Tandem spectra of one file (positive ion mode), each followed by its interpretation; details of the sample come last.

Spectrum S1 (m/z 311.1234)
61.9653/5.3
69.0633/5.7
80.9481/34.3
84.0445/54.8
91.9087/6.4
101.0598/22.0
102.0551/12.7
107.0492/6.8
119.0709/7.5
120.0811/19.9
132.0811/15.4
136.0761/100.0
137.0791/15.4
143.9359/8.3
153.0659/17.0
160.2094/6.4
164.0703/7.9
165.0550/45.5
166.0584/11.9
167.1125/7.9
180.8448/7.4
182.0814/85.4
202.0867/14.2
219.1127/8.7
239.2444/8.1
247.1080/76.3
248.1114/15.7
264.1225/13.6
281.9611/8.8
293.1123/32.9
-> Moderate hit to alpha-Glutamyl-Tyrosine, NC(CCC(=O)O)C(O)=NC(Cc1ccc(O)cc1)C(=O)O; C14H18N2O6 as [M+H]+. The formula is firmer than the structure. Belongs to Carboxylic acids and derivatives. Elutes at 30 s.
Fragment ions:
84.0445: C4H6NO+
102.0551: C4H8NO2+
136.0761: C8H10NO+
153.0659: C7H9N2O2+
165.0550: C9H9O3+
182.0814: C9H12NO3+
202.0867: C12H12NO2+
247.1080: C13H15N2O3+ loss of CH2O2 + H2O

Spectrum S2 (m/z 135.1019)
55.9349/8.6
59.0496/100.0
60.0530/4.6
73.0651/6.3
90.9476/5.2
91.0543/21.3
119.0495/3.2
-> C6H15O3+; most likely C6H14O3 as [M+H]+. No structure assigned. Likely class: Organooxygen compounds. Elutes at 39 s.
Structure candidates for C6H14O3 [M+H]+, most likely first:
Diglyme, COCCOCCOC (0.44)
poly(propylene glycol) macromolecule, CC(O)COC(C)CO (0.04)
none of these (0.52)
Fragment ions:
59.0496: C3H7O+ loss of C3H8O2
73.0651: C4H9O+ loss of C2H6O2

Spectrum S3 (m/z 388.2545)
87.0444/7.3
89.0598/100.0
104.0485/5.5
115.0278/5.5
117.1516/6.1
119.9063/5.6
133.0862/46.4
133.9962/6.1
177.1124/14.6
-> Octaethylene glycol, OCCOCCOCCOCCOCCOCCOCCOCCO; C16H34O9, [M+NH4]+. No standard was run. Likely class: Organooxygen compounds. Elutes at 142 s.
Structure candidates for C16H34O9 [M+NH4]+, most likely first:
Octaethylene glycol, OCCOCCOCCOCCOCCOCCOCCOCCO (0.90)
none of these (0.10)
Fragment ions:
87.0444: C4H7O2+
89.0598: C4H9O2+ from *CCOCCO
133.0862: C6H13O3+ from *CCOCCOCCO
177.1124: C8H17O4+ from *CCOCCOCCOCCO

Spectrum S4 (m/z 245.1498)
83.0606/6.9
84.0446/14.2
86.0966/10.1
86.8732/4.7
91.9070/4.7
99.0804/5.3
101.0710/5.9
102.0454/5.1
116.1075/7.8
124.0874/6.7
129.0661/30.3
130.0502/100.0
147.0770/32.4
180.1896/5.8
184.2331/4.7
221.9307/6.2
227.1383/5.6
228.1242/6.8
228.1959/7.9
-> C11H20N2O4, [M+H]+, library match (level 2). SMILES C(CC)CCC(=O)NC(CCC(N)=O)C(=O)O. Elutes at 144 s.
Fragment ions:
83.0606: C4H7N2+
84.0446: C4H6NO+
99.0804: C6H11O+ from *C(=O)CCCCC
101.0710: C4H9N2O+
116.1075: C6H14NO+ from *NC(=O)CCCCC
129.0661: C5H9N2O2+
130.0502: C5H8NO3+ from *C(CCC(N)=O)C(=O)O
147.0770: C5H11N2O3+ from *NC(CCC(N)=O)C(=O)O
228.1242: C11H18NO4+ loss of NH3

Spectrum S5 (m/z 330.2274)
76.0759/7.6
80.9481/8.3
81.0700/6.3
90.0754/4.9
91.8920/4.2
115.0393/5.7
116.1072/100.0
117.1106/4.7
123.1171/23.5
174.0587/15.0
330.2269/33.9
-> C17H32NO5+; most likely C17H31NO5 as [M+H]+. No structure assigned. Likely class: Fatty Acyls. Elutes at 150 s.
Structure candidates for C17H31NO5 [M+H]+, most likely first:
COCCN1C(C)(C)CC(OC(=O)CCCC(=O)O)CC1(C)C (in silico) (0.09)
COCCN1C(C)(C)CC(OC(=O)CCC(=O)OC)CC1(C)C (in silico) (0.06)
none of these (0.85)
Fragment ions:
76.0759: C3H10NO+
81.0700: C6H9+
115.0393: C5H7O3+
116.1072: C6H14NO+
123.1171: C9H15+
330.2269: C17H32NO5+ precursor

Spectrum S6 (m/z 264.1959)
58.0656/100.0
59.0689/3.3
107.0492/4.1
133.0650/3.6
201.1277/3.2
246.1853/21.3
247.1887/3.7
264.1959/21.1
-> C16H25NO2, seen as [M+H]+. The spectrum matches Desvenlafaxine, CN(C)CC(c1ccc(O)cc1)C1(O)CCCCC1 (MSI level 2). Compound class: Organooxygen compounds. Elutes at 151 s.
Fragment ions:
58.0656: C3H8N+ dimethyliminium
107.0492: C7H7O+
133.0650: C9H9O+
201.1277: C14H17O+ loss of C2H9NO
246.1853: C16H24NO+ loss of H2O
264.1959: C16H26NO2+ precursor

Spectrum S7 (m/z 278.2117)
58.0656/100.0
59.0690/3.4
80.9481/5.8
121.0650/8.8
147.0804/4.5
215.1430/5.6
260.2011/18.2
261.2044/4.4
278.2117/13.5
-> Venlafaxine, C17H27NO2, [M+H]+, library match (level 2). SMILES COc1ccc(C(CN(C)C)C2(O)CCCCC2)cc1 Alternative with the same formula: Zenidolol (Cc1ccc(OCC(O)C(C)NC(C)C)c2c1CCC2). Belongs to Benzenoids > Phenol ethers. Elutes at 184 s.
Fragment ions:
58.0656: C3H8N+
121.0650: C8H9O+
147.0804: C10H11O+
215.1430: C15H19O+ loss of C2H9NO
260.2011: C17H26NO+ loss of H2O
278.2117: C17H28NO2+ precursor

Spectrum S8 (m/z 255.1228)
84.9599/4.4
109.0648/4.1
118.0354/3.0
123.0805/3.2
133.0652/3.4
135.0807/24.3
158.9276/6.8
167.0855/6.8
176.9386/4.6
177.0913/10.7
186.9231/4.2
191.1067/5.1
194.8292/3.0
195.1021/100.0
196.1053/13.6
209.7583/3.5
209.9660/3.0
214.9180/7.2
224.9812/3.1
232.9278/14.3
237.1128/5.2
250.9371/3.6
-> C13H19O5+; most likely C13H18O5 as [M+H]+. No structure assigned. Elutes at 221 s.
Structure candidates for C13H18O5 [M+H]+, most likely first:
3,4-dimethyl-5-carboxyethyl-2-furanbutanoic acid, Cc1c(CCCC(=O)O)oc(CCC(=O)O)c1C (0.49)
4-methyl-5-carboxyethyl-2-furanpentanoic acid, Cc1cc(CCCCC(=O)O)oc1CCC(=O)O (0.11)
none of these (0.40)
Fragment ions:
109.0648: C7H9O+
135.0807: C9H11O+
177.0913: C11H13O2+ loss of C2H6O3
191.1067: C12H15O2+ loss of CH2O2 + H2O
195.1021: C11H15O3+ loss of C2H4O2
237.1128: C13H17O4+ loss of H2O

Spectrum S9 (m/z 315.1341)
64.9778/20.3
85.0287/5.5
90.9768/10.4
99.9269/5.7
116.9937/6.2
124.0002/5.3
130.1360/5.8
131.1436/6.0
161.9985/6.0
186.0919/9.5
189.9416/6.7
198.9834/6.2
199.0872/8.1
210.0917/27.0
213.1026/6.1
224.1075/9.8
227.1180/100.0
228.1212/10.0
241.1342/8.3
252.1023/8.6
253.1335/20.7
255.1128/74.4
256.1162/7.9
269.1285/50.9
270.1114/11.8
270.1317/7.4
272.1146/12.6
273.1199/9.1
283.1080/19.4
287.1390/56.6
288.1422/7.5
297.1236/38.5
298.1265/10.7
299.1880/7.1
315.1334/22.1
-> C17H19N2O4+; most likely C17H18N2O4 as [M+H]+. No structure assigned. Elutes at 224 s.
Structure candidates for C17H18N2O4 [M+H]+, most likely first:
C=CC1=C(C)C(=O)NC1=Cc1[nH]c(C=O)c(CCC(=O)O)c1C (0.18)
C=CC1=C(C)C(=Cc2[nH]c(C=O)c(CCC(=O)O)c2C)NC1=O (0.09)
none of these (0.73)
Fragment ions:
85.0287: C4H5O2+
116.9937: C2HN2O4+
186.0919: C12H12NO+
199.0872: C12H11N2O+
210.0917: C14H12NO+
213.1026: C13H13N2O+
224.1075: C15H14NO+ loss of C2H5NO3
227.1180: C14H15N2O+ loss of C3H4O3
241.1342: C15H17N2O+ loss of C2H2O3
252.1023: C16H14NO2+ loss of CH5NO2
253.1335: C16H17N2O+ loss of CH2O3
255.1128: C15H15N2O2+ loss of C2H4O2
269.1285: C16H17N2O2+ loss of CH2O2
283.1080: C16H15N2O3+ loss of CH4O
287.1390: C16H19N2O3+ loss of CO
297.1236: C17H17N2O3+ loss of H2O
315.1334: C17H19N2O4+ precursor

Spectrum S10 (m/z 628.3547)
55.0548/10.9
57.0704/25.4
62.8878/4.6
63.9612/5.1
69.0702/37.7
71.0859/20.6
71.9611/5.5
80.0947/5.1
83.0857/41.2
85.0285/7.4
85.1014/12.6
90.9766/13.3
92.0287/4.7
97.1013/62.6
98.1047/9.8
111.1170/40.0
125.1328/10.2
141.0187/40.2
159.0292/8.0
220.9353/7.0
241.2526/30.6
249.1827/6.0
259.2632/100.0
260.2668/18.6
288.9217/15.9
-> C28H54NO14+; most likely C28H50O14 as [M+NH4]+. No structure assigned. Likely class: Fatty Acyls. Elutes at 241 s.
Fragment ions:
55.0548: C4H7+
57.0704: C4H9+
69.0702: C5H9+
71.0859: C5H11+
83.0857: C6H11+
85.0285: C4H5O2+
85.1014: C6H13+
97.1013: C7H13+
111.1170: C8H15+
125.1328: C9H17+
141.0187: C6H5O4+
159.0292: C6H7O5+
241.2526: C16H33O+
259.2632: C16H35O2+

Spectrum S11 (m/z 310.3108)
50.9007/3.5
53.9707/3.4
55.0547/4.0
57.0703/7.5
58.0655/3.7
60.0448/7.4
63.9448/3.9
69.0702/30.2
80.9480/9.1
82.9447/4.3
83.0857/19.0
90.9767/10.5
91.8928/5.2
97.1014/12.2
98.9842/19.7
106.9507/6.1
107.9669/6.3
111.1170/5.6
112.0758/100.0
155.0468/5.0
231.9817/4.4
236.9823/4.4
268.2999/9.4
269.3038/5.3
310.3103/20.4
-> Composition C20H40NO+; not identified further. Elutes at 318 s.
Structure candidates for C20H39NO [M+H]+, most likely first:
N-[(Z)-octadec-9-enyl]acetamide, CCCCCCCCC=CCCCCCCCCNC(C)=O (0.19)
none of these (0.81)
Fragment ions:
55.0547: C4H7+
57.0703: C4H9+
60.0448: C2H6NO+
69.0702: C5H9+
83.0857: C6H11+
97.1014: C7H13+
111.1170: C8H15+
112.0758: C6H10NO+
268.2999: C18H38N+ loss of C2H2O
310.3103: C20H40NO+ precursor

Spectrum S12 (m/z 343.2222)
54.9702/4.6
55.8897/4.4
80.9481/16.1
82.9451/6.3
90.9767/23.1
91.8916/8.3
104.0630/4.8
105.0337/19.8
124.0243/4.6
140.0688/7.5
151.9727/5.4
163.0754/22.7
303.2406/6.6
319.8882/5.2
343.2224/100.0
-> No confident match or formula. Elutes at 360 s.

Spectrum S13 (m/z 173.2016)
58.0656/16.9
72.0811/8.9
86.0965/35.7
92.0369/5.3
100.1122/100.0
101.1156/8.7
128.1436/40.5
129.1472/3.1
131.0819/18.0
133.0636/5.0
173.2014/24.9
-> C10H25N2+; most likely C10H24N2 as [M+H]+. No structure assigned. Likely class: Organonitrogen compounds. Elutes at 497 s.
Structure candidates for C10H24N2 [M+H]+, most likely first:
1-N,1-N,3-N-triethylbutane-1,3-diamine, CCNC(C)CCN(CC)CC (0.14)
none of these (0.86)
Fragment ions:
58.0656: C3H8N+
72.0811: C4H10N+
86.0965: C5H12N+ loss of C5H13N
100.1122: C6H14N+ loss of C4H11N
128.1436: C8H18N+ loss of C2H7N
173.2014: C10H25N2+ precursor

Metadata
Source: Homo sapiens
Instrument: Q Exactive
Study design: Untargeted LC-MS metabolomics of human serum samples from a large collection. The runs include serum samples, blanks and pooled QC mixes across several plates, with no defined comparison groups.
Sample: material: serum
Dataset: U19 T1000 Serum Untargeted Metabolomics
Accession: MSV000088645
